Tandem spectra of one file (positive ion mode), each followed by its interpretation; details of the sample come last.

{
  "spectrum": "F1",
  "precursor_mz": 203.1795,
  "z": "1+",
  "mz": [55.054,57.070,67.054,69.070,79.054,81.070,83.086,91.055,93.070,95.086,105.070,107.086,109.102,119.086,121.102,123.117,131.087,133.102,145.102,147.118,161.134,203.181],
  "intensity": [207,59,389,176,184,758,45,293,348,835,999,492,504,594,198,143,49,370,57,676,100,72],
  "assignment": ["C4H7+","C4H9+","C5H7+","C5H9+","C6H7+","C6H9+","C6H11+","C7H7+","C7H9+","C7H11+","C8H9+ loss of C7H14","C8H11+ loss of C7H12","C8H13+ loss of C7H10","C9H11+ loss of C6H12","C9H13+ loss of C6H10","C9H15+ loss of C6H8","","","C11H13+ loss of C4H10","","","precursor"]
}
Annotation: Ion formula C15H23+; adduct and structure open. RT 8.4 min.

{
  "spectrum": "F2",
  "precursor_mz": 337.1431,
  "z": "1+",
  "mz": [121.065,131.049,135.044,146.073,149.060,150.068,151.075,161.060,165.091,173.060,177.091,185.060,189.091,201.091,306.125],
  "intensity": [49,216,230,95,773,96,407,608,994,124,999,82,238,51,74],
  "assignment": ["C8H9O+","C9H7O+","C8H7O2+","","C9H9O2+","","C9H11O2+","C10H9O2+","C10H13O2+","C11H9O2+","C11H13O2+","C12H9O2+","C12H13O2+","C13H13O2+",""]
}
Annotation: Ion formula C21H21O4+; adduct and structure open. RT 8.6 min.

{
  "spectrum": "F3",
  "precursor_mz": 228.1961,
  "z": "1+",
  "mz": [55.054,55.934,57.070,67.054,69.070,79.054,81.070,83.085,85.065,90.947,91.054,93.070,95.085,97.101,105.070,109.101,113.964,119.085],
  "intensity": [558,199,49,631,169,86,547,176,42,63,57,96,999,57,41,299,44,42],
  "assignment": ["C4H7+","","C4H9+","C5H7+","C5H9+","C6H7+","C6H9+","C6H11+","C5H9O+","","C7H7+","C7H9+","C7H11+","C7H13+","C8H9+","C8H13+","","C9H11+"]
}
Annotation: Ion formula C13H26NO2+; adduct and structure open. RT 8.4 min.

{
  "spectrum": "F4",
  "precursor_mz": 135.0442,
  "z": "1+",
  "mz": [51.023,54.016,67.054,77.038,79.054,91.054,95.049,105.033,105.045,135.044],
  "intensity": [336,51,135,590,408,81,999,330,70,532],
  "assignment": ["C4H3+ loss of C4H4O2","","","C6H5+ loss of C2H2O2","C6H7+ loss of C2O2","C7H7+ loss of CO2","","C7H5O+ loss of CH2O","","precursor"]
}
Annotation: Ion formula C8H7O2+; adduct and structure open. RT 7.8 min.

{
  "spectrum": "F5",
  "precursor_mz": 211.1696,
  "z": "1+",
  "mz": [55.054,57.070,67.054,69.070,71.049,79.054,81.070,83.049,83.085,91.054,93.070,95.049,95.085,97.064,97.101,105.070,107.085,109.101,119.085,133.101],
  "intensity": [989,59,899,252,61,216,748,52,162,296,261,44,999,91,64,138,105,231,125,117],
  "assignment": ["C4H7+","C4H9+","C5H7+","C5H9+","C4H7O+","C6H7+","C6H9+","C5H7O+","C6H11+","C7H7+","C7H9+","C6H7O+","C7H11+","C6H9O+","C7H13+","C8H9+","C8H11+","C8H13+","","C10H13+ loss of C3H10O2"]
}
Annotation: Ion formula C13H23O2+; adduct and structure open. RT 8.4 min.

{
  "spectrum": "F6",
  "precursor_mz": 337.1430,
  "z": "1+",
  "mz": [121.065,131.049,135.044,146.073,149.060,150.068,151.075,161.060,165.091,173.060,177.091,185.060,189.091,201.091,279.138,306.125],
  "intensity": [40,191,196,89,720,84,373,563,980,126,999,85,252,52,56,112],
  "assignment": ["C8H9O+","C9H7O+","C8H7O2+","","C9H9O2+","","C9H11O2+","C10H9O2+","C10H13O2+","C11H9O2+","C11H13O2+","C12H9O2+","C12H13O2+","C13H13O2+","C19H19O2+ loss of C2H2O2","C20H18O3+•"]
}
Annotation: Ion formula C21H21O4+; adduct and structure open. RT 8.7 min.

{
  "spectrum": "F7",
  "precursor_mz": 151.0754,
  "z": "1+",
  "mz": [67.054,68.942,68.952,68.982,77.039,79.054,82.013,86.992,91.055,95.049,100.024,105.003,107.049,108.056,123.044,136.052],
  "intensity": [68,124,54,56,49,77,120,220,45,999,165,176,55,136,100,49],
  "assignment": ["C5H7+ loss of C4H4O2","","","","C6H5+ loss of C3H6O2","C6H7+ loss of C3H4O2","","","C7H7+ loss of C2H4O2","C6H7O+ loss of C3H4O","","","C7H7O+ loss of C2H4O","C7H8O+•","C7H7O2+ loss of C2H4",""]
}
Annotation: Ion formula C9H11O2+; adduct and structure open. RT 7.8 min.

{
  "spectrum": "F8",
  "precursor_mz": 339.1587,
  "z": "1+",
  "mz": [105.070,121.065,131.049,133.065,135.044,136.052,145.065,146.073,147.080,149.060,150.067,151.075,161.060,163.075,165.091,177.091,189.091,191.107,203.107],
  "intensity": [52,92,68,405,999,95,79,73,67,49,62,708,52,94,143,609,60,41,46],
  "assignment": ["C8H9+","C8H9O+","C9H7O+","C9H9O+","C8H7O2+","","C10H9O+","","C10H11O+","C9H9O2+","","C9H11O2+","C10H9O2+","C10H11O2+","C10H13O2+","C11H13O2+","C12H13O2+","C12H15O2+","C13H15O2+"]
}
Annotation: Ion formula C21H23O4+; adduct and structure open. RT 8.0 min.

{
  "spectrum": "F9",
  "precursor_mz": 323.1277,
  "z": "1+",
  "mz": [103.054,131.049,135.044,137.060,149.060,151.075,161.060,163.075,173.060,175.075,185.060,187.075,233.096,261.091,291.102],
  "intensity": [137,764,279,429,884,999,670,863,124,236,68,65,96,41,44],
  "assignment": ["C8H7+","C9H7O+","C8H7O2+","C8H9O2+","C9H9O2+","C9H11O2+","C10H9O2+","C10H11O2+","C11H9O2+","C11H11O2+","C12H9O2+","C12H11O2+","C17H13O+ loss of C3H6O3","C18H13O2+ loss of C2H6O2","C19H15O3+ loss of CH4O"]
}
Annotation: Ion formula C20H19O4+; adduct and structure open. RT 7.8 min.

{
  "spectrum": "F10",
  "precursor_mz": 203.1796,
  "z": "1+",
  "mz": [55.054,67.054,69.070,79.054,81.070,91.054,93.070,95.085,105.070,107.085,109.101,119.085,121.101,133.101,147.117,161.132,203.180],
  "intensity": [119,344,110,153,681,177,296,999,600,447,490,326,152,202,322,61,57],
  "assignment": ["C4H7+","C5H7+","C5H9+","C6H7+","C6H9+","C7H7+","C7H9+","C7H11+","C8H9+ loss of C7H14","C8H11+ loss of C7H12","C8H13+ loss of C7H10","C9H11+ loss of C6H12","C9H13+ loss of C6H10","C10H13+ loss of C5H10","C11H15+ loss of C4H8","C12H17+ loss of C3H6","precursor"]
}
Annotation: Ion formula C15H23+; adduct and structure open. RT 7.8 min.

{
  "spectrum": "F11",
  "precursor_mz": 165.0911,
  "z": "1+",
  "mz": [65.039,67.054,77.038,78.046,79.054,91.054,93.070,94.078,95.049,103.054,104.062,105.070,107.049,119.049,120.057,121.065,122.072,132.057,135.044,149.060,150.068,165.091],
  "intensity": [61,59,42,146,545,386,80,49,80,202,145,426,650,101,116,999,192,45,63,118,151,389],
  "assignment": ["C5H5+","C5H7+ loss of C5H6O2","C6H5+ loss of C4H8O2","C6H6+•","C6H7+ loss of C4H6O2","C7H7+ loss of C3H6O2","C7H9+ loss of C3H4O2","","C6H7O+ loss of C4H6O","C8H7+ loss of C2H6O2","C8H8+•","C8H9+ loss of C2H4O2","C7H7O+ loss of C3H6O","C8H7O+ loss of C2H6O","C8H8O+•","C8H9O+ loss of C2H4O","C8H10O+•","","C8H7O2+ loss of C2H6","C9H9O2+ loss of CH4","C9H10O2+•","precursor"]
}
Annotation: Ion formula C10H13O2+; adduct and structure open. RT 8.6 min.

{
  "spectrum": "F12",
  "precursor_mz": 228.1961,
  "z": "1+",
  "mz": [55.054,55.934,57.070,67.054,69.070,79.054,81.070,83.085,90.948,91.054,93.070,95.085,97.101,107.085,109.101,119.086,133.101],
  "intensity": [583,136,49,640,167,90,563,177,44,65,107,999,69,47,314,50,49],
  "assignment": ["C4H7+","","C4H9+","C5H7+","C5H9+","C6H7+","C6H9+","C6H11+","","C7H7+","C7H9+","C7H11+","C7H13+","C8H11+","C8H13+","C9H11+","C10H13+ loss of C3H13NO2"]
}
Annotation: Ion formula C13H26NO2+; adduct and structure open. RT 8.4 min.

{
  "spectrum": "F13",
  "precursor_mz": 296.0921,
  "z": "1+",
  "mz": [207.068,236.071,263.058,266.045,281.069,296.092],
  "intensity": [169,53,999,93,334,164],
  "assignment": ["C14H9NO+•","C15H10NO2+ loss of C2H4O2","C16H9NO3+•","C15H8NO4+ loss of C2H6","C16H11NO4+•","precursor"]
}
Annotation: Level 2: Piperolactam D | C17H13NO4 | [M+H]+ | c1(OC)c(OC)c(O)c2c3c(cc4ccccc42)NC(=O)c13. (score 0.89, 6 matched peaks). RT 8.2 min.

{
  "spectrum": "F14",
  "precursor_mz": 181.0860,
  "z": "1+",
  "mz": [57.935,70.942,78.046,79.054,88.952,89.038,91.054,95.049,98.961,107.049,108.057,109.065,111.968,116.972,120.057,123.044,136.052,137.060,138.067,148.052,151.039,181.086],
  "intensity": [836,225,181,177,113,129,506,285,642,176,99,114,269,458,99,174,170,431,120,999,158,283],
  "assignment": ["","","C6H6+•","C6H7+","","C7H5+ loss of C3H8O3","C7H7+ loss of C3H6O3","C6H7O+ loss of C4H6O2","","C7H7O+ loss of C3H6O2","","C7H9O+ loss of C3H4O2","","","","C7H7O2+ loss of C3H6O","C8H8O2+•","C8H9O2+ loss of C2H4O","C8H10O2+•","C9H8O2+•","C8H7O3+ loss of C2H6","precursor"]
}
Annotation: Ion formula C10H13O3+; adduct and structure open. RT 8.1 min.
Possible structures for C10H14O4 [M+H-H2O]+ (probability): 16% 3,4,5-Trimethoxybenzyl alcohol, COc1cc(CO)cc(OC)c1OC; 84% not listed

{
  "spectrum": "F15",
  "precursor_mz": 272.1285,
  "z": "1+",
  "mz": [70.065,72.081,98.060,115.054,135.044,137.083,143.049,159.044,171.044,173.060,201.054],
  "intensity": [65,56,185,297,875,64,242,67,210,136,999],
  "assignment": ["","","C5H8NO+ from *C(=O)N1CCCC1","C9H7+","C8H7O2+","","C10H7O+","C10H7O2+","C11H7O2+","C11H9O2+ from *C=CC=Cc1ccc2c(c1)OCO2","C12H9O3+ from *C(=O)C=CC=Cc1ccc2c(c1)OCO2"]
}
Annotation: [M+H]+ of Piperyline (C16H17NO3); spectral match. O=C(C=CC=Cc1ccc2c(c1)OCO2)N1CCCC1. RT 8.5 min.

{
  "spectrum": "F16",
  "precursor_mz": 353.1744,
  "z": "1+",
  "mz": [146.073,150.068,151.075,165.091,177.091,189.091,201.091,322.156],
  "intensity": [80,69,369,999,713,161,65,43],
  "assignment": ["","","C9H11O2+","C10H13O2+","C11H13O2+","C12H13O2+","C13H13O2+",""]
}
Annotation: Tentative composition C22H25O4+. RT 8.0 min.

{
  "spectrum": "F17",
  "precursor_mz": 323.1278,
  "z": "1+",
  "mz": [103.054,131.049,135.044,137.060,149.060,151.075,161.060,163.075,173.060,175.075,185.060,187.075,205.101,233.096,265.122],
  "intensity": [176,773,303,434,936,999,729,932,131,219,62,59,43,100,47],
  "assignment": ["C8H7+","C9H7O+","C8H7O2+","C8H9O2+","C9H9O2+","C9H11O2+","C10H9O2+","C10H11O2+","C11H9O2+","C11H11O2+","C12H9O2+","C12H11O2+","C16H13+","C17H13O+ loss of C3H6O3","C18H17O2+ loss of C2H2O2"]
}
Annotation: Ion formula C20H19O4+; adduct and structure open. RT 8.1 min.

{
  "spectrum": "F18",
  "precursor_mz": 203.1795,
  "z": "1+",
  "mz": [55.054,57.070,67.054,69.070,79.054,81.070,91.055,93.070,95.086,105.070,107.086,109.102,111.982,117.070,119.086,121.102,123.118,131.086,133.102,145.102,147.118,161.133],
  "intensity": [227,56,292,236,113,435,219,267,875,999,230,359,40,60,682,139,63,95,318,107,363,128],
  "assignment": ["C4H7+","C4H9+","C5H7+","C5H9+","C6H7+","C6H9+","C7H7+","C7H9+","C7H11+","C8H9+ loss of C7H14","C8H11+ loss of C7H12","C8H13+ loss of C7H10","","C9H9+ loss of C6H14","C9H11+ loss of C6H12","C9H13+ loss of C6H10","","C10H11+ loss of C5H12","C10H13+ loss of C5H10","C11H13+ loss of C4H10","",""]
}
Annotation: Ion formula C15H23+; adduct and structure open. RT 7.9 min.

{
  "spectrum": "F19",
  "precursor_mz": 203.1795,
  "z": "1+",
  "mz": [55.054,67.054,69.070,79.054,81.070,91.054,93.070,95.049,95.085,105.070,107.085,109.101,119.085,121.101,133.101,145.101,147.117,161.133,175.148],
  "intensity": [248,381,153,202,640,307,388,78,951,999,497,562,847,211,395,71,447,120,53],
  "assignment": ["C4H7+","C5H7+","C5H9+","C6H7+","C6H9+","C7H7+","C7H9+","","C7H11+","C8H9+ loss of C7H14","C8H11+ loss of C7H12","C8H13+ loss of C7H10","C9H11+ loss of C6H12","C9H13+ loss of C6H10","C10H13+ loss of C5H10","C11H13+ loss of C4H10","C11H15+ loss of C4H8","C12H17+ loss of C3H6","C13H19+ loss of C2H4"]
}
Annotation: Ion formula C15H23+; adduct and structure open. RT 8.5 min.

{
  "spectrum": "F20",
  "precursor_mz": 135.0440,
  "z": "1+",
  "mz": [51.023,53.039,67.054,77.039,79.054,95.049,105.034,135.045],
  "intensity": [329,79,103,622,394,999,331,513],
  "assignment": ["C4H3+ loss of C4H4O2","C4H5+ loss of C4H2O2","","C6H5+ loss of C2H2O2","C6H7+ loss of C2O2","","C7H5O+ loss of CH2O","precursor"]
}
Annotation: Ion formula C8H7O2+; adduct and structure open. RT 8.6 min.

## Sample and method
Sample origin: Piper
Instrument: Orbitrap ID-X
Preparation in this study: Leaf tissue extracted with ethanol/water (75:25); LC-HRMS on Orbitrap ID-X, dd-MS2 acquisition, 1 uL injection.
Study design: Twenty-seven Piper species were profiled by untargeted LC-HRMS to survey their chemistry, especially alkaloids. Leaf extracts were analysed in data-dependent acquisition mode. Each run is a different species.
Material: leaf
Method: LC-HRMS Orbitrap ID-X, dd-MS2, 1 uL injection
Extract: ethanol/water 75:25
Title: Piper Plants LC-HRMS Screening
